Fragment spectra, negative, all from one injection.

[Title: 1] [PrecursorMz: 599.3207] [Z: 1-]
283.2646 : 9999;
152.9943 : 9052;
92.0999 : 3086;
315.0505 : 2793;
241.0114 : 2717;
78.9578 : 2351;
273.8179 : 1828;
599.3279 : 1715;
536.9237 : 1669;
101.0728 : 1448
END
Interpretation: lysophosphatidylinositol; LPI 18:0; C27H53O12P; [M-H]-. The spectrum gives chain length, not branching or attachment site. tR 141 s. Collision energy 32.5.
Fragment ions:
241.0114 C6H10O8P-
152.9943 C3H6O5P-
78.9578 O3P-

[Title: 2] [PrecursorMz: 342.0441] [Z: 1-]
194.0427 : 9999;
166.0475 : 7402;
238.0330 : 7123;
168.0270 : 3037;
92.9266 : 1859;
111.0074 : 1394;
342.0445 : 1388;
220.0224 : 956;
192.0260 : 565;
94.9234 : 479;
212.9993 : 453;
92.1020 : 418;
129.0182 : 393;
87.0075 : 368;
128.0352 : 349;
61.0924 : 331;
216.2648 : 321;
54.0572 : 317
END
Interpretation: Likely formula C11H15NO10 ([M+Na-2H]-, ion C11H13NNaO10-). Likely class: Carboxylic acids and derivatives. Another ion of the same compound would help confirm this. tR 14 s. Collision energy 32.5.
Fragment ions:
342.0445 C11H13NNaO10- precursor
238.0330 C8H9NNaO6-
220.0224 C8H7NNaO5-
194.0427 C7H9NNaO4-
192.0260 C7H7NNaO4-
168.0270 C5H7NNaO4-
166.0475 C6H9NNaO3-
111.0074 C5H3O3-

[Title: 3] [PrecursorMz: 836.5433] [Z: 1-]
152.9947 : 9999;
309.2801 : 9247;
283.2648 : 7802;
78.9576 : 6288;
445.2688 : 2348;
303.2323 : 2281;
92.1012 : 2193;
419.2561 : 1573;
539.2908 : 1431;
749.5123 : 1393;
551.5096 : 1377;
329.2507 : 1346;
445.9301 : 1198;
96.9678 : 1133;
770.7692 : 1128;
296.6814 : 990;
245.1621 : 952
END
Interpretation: phosphatidylserine; PS 20:1_20:4; C46H80NO10P; [M-H]-. Chain lengths come from the fragments; sn-positions and double-bond positions are open. tR 194 s. Collision energy 32.5.
Fragment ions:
445.2688 C23H42O6P-
303.2323 C20H31O2-
152.9947 C3H6O5P-

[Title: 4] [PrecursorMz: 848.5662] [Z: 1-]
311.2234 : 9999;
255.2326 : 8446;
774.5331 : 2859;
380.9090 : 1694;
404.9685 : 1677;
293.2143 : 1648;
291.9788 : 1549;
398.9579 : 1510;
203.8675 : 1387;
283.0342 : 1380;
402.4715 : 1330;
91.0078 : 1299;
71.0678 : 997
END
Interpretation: Ion formula C44H83NO12P-; adduct and structure open. tR 167 s. Collision energy 32.5.
Fragment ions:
311.2234 C21H29NO-•
293.2143 C21H27N-•
255.2326 C16H31O2-

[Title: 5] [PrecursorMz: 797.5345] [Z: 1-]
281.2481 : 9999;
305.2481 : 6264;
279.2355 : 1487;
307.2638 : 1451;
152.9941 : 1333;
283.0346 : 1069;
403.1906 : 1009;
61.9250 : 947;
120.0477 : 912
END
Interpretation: Lipid: PG 18:1_20:3 (C44H79O10P, [M-H]-). tR 189 s. Collision energy 32.5.
Fragment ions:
403.1906 C26H27O4-
307.2638 C20H35O2-
305.2481 C20H33O2-
281.2481 C18H33O2-

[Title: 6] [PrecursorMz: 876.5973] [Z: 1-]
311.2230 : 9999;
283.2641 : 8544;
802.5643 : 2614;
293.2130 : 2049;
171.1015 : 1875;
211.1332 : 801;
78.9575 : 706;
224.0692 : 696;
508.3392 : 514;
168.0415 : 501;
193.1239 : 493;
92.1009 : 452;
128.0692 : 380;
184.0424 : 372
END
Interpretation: Likely formula C44H84NO10P ([M+CH3COO]-, ion C46H87NO12P-). Likely class: Glycerophospholipids. tR 179 s. Collision energy 32.5.
Fragment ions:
508.3392 C25H51NO7P-
311.2230 C21H29NO-•
293.2130 C21H27N-•
283.2641 C18H35O2-
224.0692 C7H15NO5P-
211.1332 C12H19O3-
171.1015 C9H15O3-
168.0415 C4H11NO4P-

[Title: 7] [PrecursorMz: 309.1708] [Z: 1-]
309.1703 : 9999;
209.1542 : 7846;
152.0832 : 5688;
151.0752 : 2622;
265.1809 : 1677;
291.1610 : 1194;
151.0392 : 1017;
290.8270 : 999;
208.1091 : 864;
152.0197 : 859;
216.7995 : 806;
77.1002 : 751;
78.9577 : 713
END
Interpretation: Likely formula C17H26O5 ([M-H]-, ion C17H25O5-). tR 48 s. Collision energy 32.5.
Fragment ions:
309.1703 C17H25O5- precursor
209.1542 C13H21O2-
208.1091 C12H16O3-•
152.0832 C9H12O2-•
151.0752 C9H11O2-
151.0392 C8H7O3-

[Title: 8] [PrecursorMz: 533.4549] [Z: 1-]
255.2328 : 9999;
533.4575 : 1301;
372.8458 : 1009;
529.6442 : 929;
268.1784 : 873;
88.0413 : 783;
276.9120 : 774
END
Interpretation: Ion formula C32H62NaO4-; adduct and structure open. Another ion of the same compound would help confirm this. tR 162 s. Collision energy 32.5.
Fragment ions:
533.4575 C32H62NaO4- precursor
255.2328 C16H31O2-

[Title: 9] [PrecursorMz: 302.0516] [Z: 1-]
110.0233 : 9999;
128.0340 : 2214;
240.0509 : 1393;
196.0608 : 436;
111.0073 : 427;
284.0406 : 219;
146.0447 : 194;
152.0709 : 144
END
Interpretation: Likely formula C11H13NO9 ([M-H]-, ion C11H12NO9-). Likely class: Carboxylic acids and derivatives. tR 13 s. Collision energy 32.5.
Chance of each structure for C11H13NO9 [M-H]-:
O=C(O)CCC(C(=O)O)N1C(=O)CC(O)(CC(=O)O)C1=O, p=12%
O=C(O)C=C(CC(=O)NC(CCC(=O)O)C(=O)O)C(=O)O (in silico), p=11%
other, p=77%
Fragment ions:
240.0509 C10H10NO6- loss of CH2O3
196.0608 C9H10NO4-
128.0340 C5H6NO3-
111.0073 C5H3O3-
110.0233 C5H4NO2-

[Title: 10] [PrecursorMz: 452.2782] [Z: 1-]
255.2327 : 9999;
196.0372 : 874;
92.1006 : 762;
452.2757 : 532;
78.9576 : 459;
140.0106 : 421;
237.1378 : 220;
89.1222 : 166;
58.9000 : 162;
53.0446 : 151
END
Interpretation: lysophosphatidylethanolamine; LPE 16:0; C21H44NO7P; [M-H]-. The spectrum gives chain length, not branching or attachment site. tR 144 s. Collision energy 32.5.
Fragment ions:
452.2757 C21H43NO7P- precursor
255.2327 C16H31O2-
196.0372 C5H11NO5P-
140.0106 C2H7NO4P-

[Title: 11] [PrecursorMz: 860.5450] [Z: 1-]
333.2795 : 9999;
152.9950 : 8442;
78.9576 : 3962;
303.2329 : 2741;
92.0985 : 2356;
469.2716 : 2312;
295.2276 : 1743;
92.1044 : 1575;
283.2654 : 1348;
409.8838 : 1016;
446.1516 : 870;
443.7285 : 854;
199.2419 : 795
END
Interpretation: Likely formula C48H80NO10P ([M-H]-, ion C48H79NO10P-). Likely class: Glycerophospholipids. tR 192 s. Collision energy 32.5.
Fragment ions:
333.2795 C22H37O2-
295.2276 C18H31O3-
199.2419 C14H31-
152.9950 C3H6O5P-

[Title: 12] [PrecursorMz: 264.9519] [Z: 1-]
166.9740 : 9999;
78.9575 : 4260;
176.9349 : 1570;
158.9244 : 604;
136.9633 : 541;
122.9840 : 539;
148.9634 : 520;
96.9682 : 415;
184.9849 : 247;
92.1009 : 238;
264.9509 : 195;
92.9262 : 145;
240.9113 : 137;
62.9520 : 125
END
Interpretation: 2,3-bisphospho-D-glycerate, C3H8O10P2, [M-H]-, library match (level 2). SMILES O=C(O)C(COP(=O)(O)O)OP(=O)(O)O. (Organic oxygen compounds / Organooxygen compounds). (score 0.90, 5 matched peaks). tR 23 s. Collision energy 32.5.
Fragment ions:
264.9509 C3H7O10P2- precursor
184.9849 C3H6O7P- loss of HPO3
176.9349 H3O7P2- loss of C3H4O3
166.9740 C3H4O6P- loss of H3PO4
158.9244 HO6P2-

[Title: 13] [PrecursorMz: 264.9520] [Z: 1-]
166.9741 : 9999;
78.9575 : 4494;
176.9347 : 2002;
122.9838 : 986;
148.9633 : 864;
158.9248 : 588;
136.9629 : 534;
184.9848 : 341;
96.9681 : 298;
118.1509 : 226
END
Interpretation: C3H8O10P2, seen as [M-H]-. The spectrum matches 2,3-bisphospho-D-glycerate, O=C(O)C(COP(=O)(O)O)OP(=O)(O)O (MSI level 2). Regioisomers cannot be ruled out by MS2. Belongs to Organic oxygen compounds > Organooxygen compounds. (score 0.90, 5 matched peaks). tR 32 s. Collision energy 32.5.
Fragment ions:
184.9848 C3H6O7P- loss of HPO3
176.9347 H3O7P2- loss of C3H4O3
166.9741 C3H4O6P- loss of H3PO4
158.9248 HO6P2-

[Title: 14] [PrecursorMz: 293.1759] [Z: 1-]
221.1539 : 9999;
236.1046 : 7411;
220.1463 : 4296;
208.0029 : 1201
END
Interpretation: Likely formula C17H26O4 ([M-H]-, ion C17H25O4-). tR 67 s. Collision energy 32.5.
Chance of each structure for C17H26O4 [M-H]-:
CC(C)(C)C1=CC(O)(CCC(=O)O)C=C(C(C)(C)C)C1=O, p=32%
CCOC(=O)C1=CC(O)(C(C)(C)C)C(=O)C(C(C)(C)C)=C1, p=4%
(3,5-ditert-butyl-4-hydroxyphenyl) 3-hydroxypropanoate, CC(C)(C)c1cc(OC(=O)CCO)cc(C(C)(C)C)c1O, p=4%
other, p=60%
Fragment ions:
236.1046 C13H16O4-•
221.1539 C14H21O2- loss of C3H4O2
220.1463 C14H20O2-•

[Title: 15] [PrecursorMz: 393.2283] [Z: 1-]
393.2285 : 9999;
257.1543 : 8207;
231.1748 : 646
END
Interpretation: Likely formula C22H34O6 ([M-H]-, ion C22H33O6-). Likely class: Cinnamic acids and derivatives. tR 103 s. Collision energy 32.5.
Chance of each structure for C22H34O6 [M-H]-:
CC(C)(C)c1cc(C=CC(=O)OCC(CO)(CO)CO)cc(C(C)(C)C)c1O (in silico), p=22%
other, p=78%
Fragment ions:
393.2285 C22H33O6- precursor
257.1543 C17H21O2-
231.1748 C16H23O-

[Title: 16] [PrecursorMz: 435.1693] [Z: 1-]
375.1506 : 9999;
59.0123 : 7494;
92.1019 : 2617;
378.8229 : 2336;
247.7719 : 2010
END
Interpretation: Unknown. tR 92 s. Collision energy 32.5.

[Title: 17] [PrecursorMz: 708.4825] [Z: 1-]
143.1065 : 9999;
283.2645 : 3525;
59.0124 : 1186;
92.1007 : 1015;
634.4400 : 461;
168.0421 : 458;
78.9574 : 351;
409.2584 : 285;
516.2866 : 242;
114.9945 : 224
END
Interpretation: Fragments are those of a phosphatidylcholine. Mass fits PC 8:0_18:0, C34H68NO8P, as [M+CH3COO]-. The spectrum gives chain length, not branching or attachment site. tR 183 s. Collision energy 32.5.
Fragment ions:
168.0421 C4H11NO4P-
143.1065 C8H15O2-

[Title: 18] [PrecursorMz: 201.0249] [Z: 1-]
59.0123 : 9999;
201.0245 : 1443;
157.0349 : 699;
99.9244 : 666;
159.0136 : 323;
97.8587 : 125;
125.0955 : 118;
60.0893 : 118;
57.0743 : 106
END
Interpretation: No confident match or formula. tR 141 s. Collision energy 32.5.

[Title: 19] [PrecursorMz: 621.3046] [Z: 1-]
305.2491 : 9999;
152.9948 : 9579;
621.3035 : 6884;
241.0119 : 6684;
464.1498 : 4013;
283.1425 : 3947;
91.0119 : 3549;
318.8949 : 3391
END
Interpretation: Level 3: LPI 20:3 | C29H51O12P | [M-H]-. tR 133 s. Collision energy 32.5.
Fragment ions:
621.3035 C29H50O12P- precursor
152.9948 C3H6O5P-

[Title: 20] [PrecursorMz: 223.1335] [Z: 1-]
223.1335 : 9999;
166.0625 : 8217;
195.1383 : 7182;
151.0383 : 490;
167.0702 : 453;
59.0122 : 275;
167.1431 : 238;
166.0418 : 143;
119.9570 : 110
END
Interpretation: Likely formula C13H20O3 ([M-H]-, ion C13H19O3-). tR 78 s. Collision energy 32.5.
Fragment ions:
223.1335 C13H19O3- precursor
195.1383 C12H19O2- loss of CO
167.0702 C9H11O3- loss of C4H8
166.0625 C9H10O3-•

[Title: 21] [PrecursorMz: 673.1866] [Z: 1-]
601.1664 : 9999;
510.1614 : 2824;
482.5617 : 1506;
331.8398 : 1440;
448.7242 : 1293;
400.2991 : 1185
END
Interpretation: No annotation. tR 70 s. Collision energy 32.5.

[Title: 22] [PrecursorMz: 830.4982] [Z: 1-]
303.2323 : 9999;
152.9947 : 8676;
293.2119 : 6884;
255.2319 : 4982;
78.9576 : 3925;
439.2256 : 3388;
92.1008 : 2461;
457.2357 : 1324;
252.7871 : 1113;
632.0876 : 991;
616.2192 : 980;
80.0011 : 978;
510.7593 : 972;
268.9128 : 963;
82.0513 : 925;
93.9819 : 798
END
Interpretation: Likely formula C46H74NO10P ([M-H]-, ion C46H73NO10P-). Likely class: Glycerophospholipids. tR 183 s. Collision energy 32.5.
Fragment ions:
457.2357 C23H38O7P-
439.2256 C30H31O3-
303.2323 C20H31O2-
293.2119 C18H29O3-
255.2319 C16H31O2-
152.9947 C3H6O5P-

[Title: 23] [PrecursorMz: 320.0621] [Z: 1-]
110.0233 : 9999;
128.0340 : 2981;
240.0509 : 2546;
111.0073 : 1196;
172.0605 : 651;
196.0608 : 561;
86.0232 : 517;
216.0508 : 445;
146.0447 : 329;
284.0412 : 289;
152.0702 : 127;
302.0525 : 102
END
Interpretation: Likely formula C11H15NO10 ([M-H]-, ion C11H14NO10-). Likely class: Carboxylic acids and derivatives. tR 13 s. Collision energy 32.5.
Chance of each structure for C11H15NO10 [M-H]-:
O=C(O)CCC(NC(=O)CC(O)(CC(=O)O)C(=O)O)C(=O)O, p=47%
O=C(O)CCC(NC(=O)C(O)(CC(=O)O)CC(=O)O)C(=O)O, p=30%
other, p=23%
Fragment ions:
240.0509 C10H10NO6- loss of CH4O4
216.0508 C8H10NO6-
196.0608 C9H10NO4-
172.0605 C7H10NO4-
128.0340 C5H6NO3-
111.0073 C5H3O3-
110.0233 C5H4NO2-

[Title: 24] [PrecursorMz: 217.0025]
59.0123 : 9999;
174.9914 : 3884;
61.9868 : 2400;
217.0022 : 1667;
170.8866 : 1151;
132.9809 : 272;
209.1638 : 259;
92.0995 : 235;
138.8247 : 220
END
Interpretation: Unknown. tR 162 s. Collision energy 32.5.

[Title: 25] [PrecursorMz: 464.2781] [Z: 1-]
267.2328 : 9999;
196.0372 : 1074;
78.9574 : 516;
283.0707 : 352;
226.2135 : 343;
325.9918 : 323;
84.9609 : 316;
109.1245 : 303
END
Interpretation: Fragments are those of a lysophosphatidylethanolamine. Mass fits LPE 17:1, C22H44NO7P, as [M-H]-. tR 141 s. Collision energy 32.5.
Fragment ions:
196.0372 C5H11NO5P-

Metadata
Sample origin: Homo sapiens
Instrument: Thermo Q Exactive Orbitrap
Material: cultured CD34+-derived reticulocytes
Method: lipidomics, negative mode
Extract: MeOH:MeCN:H2O (5:3:2)
Title: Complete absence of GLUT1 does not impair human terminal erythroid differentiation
